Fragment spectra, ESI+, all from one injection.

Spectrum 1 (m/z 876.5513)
184.073[54]
313.274[76] <C19H37O3+>
337.272[32]
339.287[135]
387.287[119] <C25H39O3+>
578.428[65] <C30H60NO9+>
599.501[999] <C39H67O4+>
634.483[96] <C34H69NO7P+>
649.518[328]
693.476[20]
780.556[20]
782.570[95]
805.528[38]
816.471[22]
817.462[22]
818.536[21]
822.570[20]
823.540[35]
840.433[20]
840.501[41]
840.566[472]
840.657[23]
859.529[176] <C45H80O13P+ loss of NH3>
Annotation: Lipid: PI 36:4 (C45H79O13P, [M+NH4]+). Sum composition; the individual chains are not resolved. RT = 5.2 min

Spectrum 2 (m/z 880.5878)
184.073[161]
603.532[999] <C39H71O4+>
651.533[30]
652.534[29]
653.539[156]
673.514[22]
780.549[152]
838.549[64]
858.528[200]
858.583[180]
863.564[131] <C45H84O13P+ loss of NH3>
880.582[965] <C45H87NO13P+ (precursor)>
Annotation: Lipid: PI 36:2 (C45H83O13P, [M+NH4]+). RT = 5.8 min

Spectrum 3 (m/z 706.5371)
184.074[381] <C12H10NO+>
185.077[13]
186.079[10]
647.503[133] <C36H72O7P+ loss of C2H5NO>
704.303[16]
706.537[999] <C38H77NO8P+ (precursor)>
Annotation: phosphatidylcholine; PC 30:0; C38H76NO8P; [M+H]+. RT = 5.9 min

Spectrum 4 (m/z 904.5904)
341.305[79] <C21H41O3+>
627.534[999] <C41H71O4+>
830.568[56]
887.563[178] <C47H84O13P+ loss of NH3>
904.588[110] <C47H87NO13P+ (precursor)>
Annotation: C47H87NO13P+; most likely C47H83O13P as [M+NH4]+. No structure assigned. Likely class: Glycerophospholipids. (p = 0.99). RT = 5.9 min

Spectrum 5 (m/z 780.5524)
184.074[493] <C5H15NO4P+>
496.339[14]
768.552[54]
778.085[46]
780.551[999] <C44H79NO8P+ (precursor)>
Annotation: Level 3: PC 36:5 | C44H78NO8P | [M+H]+. Possibly an in-source product of scan 2. RT = 5.9 min

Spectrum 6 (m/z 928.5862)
341.307[41]
627.536[30]
628.538[119]
651.533[999]
830.570[971]
852.553[47]
888.577[23]
888.632[48]
911.566[270] <C49H84O13P+ loss of NH3>
928.584[66] <C49H87NO13P+ (precursor)>
Annotation: Ion formula C49H87NO13P+; adduct and structure open. (p = 0.90). RT = 5.8 min

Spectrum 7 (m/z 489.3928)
131.087[53]
137.096[55] <C9H13O+>
149.096[88] <C10H13O+>
151.075[23]
163.075[26]
165.091[112] <C10H13O2+>
177.090[286] <C11H13O2+>
191.143[89] <C13H19O+>
205.122[27]
219.138[24]
221.151[28]
233.155[53]
303.234[34]
317.249[33]
317.286[26]
331.263[21]
359.294[29]
373.310[42] <C25H41O2+ loss of C6H12O2>
383.365[32]
401.379[39]
411.363[41] <C29H47O+ loss of C2H6O3>
429.328[20]
429.371[999] <C29H49O2+ loss of C2H4O2>
489.391[952] <C31H53O4+ (precursor)>
Annotation: Ion formula C31H53O4+; adduct and structure open. (p = 0.98). RT = 5.7 min

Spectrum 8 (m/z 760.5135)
184.072[277]
575.501[999] <C37H67O4+ loss of C3H8NO6P>
619.468[122] <C34H68O7P+ loss of C6H7NO3>
702.562[68]
716.519[335] <C39H75NO8P+ loss of CO2>
Annotation: Level 3: PS 34:2 | C40H74NO10P | [M+H]+. RT = 5.3 min

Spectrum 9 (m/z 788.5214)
184.074[33]
263.238[26]
337.275[51] <C21H37O3+>
354.280[38]
385.273[35]
603.534[63] <C39H71O4+ loss of C6H4NO4P>
645.459[43]
647.501[999]
648.576[126]
783.574[32]
786.029[30]
788.520[486] <C45H75NO8P+ (precursor)>
Annotation: Level 3: PE 40:8 | C45H74NO8P | [M+H]+. RT = 5.9 min

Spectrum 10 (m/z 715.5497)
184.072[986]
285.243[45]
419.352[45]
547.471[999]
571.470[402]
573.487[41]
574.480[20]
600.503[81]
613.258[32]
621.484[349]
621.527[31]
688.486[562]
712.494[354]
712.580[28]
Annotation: No annotation. RT = 5.7 min

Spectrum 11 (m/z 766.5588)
341.305[39]
577.517[999] <C37H69O4+ loss of C3H12NO6P>
627.533[270]
749.531[93] <C40H78O10P+ loss of NH3>
766.554[112] <C40H81NO10P+ (precursor)>
Annotation: Ion formula C40H81NO10P+; adduct and structure open. Likely class: Glycerophospholipids. (p = 0.96). RT = 5.8 min

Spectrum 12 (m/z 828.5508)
184.073[553] <C5H15NO4P+>
645.471[23]
769.467[18]
804.552[622]
828.549[999] <C48H79NO8P+ (precursor)>
Annotation: Fragments are those of a phosphatidylcholine. Mass fits PC 40:9, C48H78NO8P, as [M+H]+. RT = 5.4 min

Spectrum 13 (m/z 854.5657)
184.073[179] <C5H15NO4P+>
577.518[221] <C37H69O4+>
627.534[19] <C41H71O4+>
671.499[12]
754.537[74]
804.551[16] <C46H79NO8P+ loss of C4H2>
812.555[93] <C48H79NO7P+ loss of C2H2O>
837.548[34]
851.866[9]
854.567[999] <C50H81NO8P+ (precursor)>
Annotation: Fragments are those of a phosphatidylcholine. Mass fits PC 42:10, C50H80NO8P, as [M+H]+. Only the total of carbons and double bonds is known. RT = 5.6 min

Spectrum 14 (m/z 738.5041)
184.073[69] <C5H15NO4P+>
311.259[94] <C19H35O3+>
542.488[197]
597.487[923] <C39H65O4+ loss of C2H8NO4P>
666.482[213] <C38H69NO6P+ loss of C3H4O2>
725.556[662]
738.510[999] <C41H73NO8P+ (precursor)>
Annotation: Ion formula C41H73NO8P+; adduct and structure open. (p = 0.99). RT = 5.8 min

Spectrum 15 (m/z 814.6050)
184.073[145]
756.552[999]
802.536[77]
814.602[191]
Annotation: Unassigned. RT = 5.7 min

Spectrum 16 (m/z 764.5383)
184.072[63]
575.501[999] <C37H67O4+ loss of C3H12NO6P>
595.468[81]
623.497[41]
651.526[30]
701.557[473]
706.535[33]
707.527[43]
736.493[80]
736.545[52] <C39H79NO9P+ loss of CO>
747.520[83] <C40H76O10P+ loss of NH3>
Annotation: Fragments are those of a phosphatidylglycerol (or its isomer BMP). Mass fits PG 34:2, C40H75O10P, as [M+NH4]+. RT = 5.4 min

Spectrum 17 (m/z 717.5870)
184.073[999] <C5H15NO4P+>
685.567[21]
703.572[243] <C39H80N2O6P+ loss of CH2>
717.586[137] <C40H82N2O6P+ (precursor)>
Annotation: C40H82N2O6P+; most likely C40H81N2O6P as [M+H]+. No structure assigned. (p = 1.00). RT = 5.8 min

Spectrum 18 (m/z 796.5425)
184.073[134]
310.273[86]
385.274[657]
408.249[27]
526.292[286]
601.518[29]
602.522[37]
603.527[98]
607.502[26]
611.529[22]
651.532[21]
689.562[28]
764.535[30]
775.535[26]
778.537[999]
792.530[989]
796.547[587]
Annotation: No annotation. RT = 5.5 min

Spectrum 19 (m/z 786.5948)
184.072[433] <C5H15NO4P+>
185.076[38]
547.472[102] <C35H63O4+>
571.472[87]
573.486[32] <C37H65O4+>
595.470[19] <C32H68O7P+ loss of C12H17NO>
600.500[41]
601.516[207] <C39H69O4+ loss of C5H16NO4P>
603.485[15]
604.551[13]
621.485[23]
621.501[30] <C38H70O4P+ loss of C6H15NO4>
645.484[90] <C36H70O7P+ loss of C8H15NO>
688.486[106]
712.494[19]
715.571[350]
719.513[13]
719.548[72]
745.489[20]
745.575[380] <C42H82O8P+ loss of C2H3N>
757.537[16]
758.565[16]
768.543[32]
777.533[16]
777.601[35]
778.535[127]
781.558[23]
786.587[999]
Annotation: Fragments are those of a phosphatidylcholine. Mass fits PC 36:2, C44H84NO8P, as [M+H]+. RT = 5.7 min

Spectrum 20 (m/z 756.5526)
86.098[9]
125.000[8]
184.073[358] <C5H15NO4P+>
494.322[14]
727.570[8]
754.161[48]
756.551[999] <C42H79NO8P+ (precursor)>
Annotation: Lipid: PC 34:3 (C42H78NO8P, [M+H]+). Co-elutes with scan 15, which gives this ion as a fragment: possibly formed in the source. RT = 5.7 min

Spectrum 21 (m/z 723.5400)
146.980[8]
184.073[52]
339.290[32]
540.472[167] <C34H63NNaO2+ loss of C5H14NO4P>
623.501[45]
625.518[380]
664.466[248] <C36H68NNaO6P+ loss of C3H9N>
678.505[197]
723.539[999] <C39H77N2NaO6P+ (precursor)>
Annotation: C39H77N2NaO6P+; most likely C39H77N2O6P as [M+Na]+. No structure assigned. (p = 0.93). RT = 5.3 min

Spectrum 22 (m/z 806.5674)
86.098[17]
125.001[16]
166.063[9]
184.073[427] <C5H15NO4P+>
184.858[25]
184.967[11]
502.326[12]
520.338[30] <C26H51NO7P+>
526.327[14]
647.502[28]
804.016[82]
806.564[999] <C46H81NO8P+ (precursor)>
Annotation: Fragments are those of a phosphatidylcholine. Mass fits PC 38:6, C46H80NO8P, as [M+H]+. Only the total of carbons and double bonds is known. RT = 5.9 min

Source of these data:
Organism: Rattus norvegicus
Preparation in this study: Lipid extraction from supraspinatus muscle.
Run details: time: 60 days after surgery; material: supraspinatus muscle; health: rotator cuff tear; setting: right shoulder
Study: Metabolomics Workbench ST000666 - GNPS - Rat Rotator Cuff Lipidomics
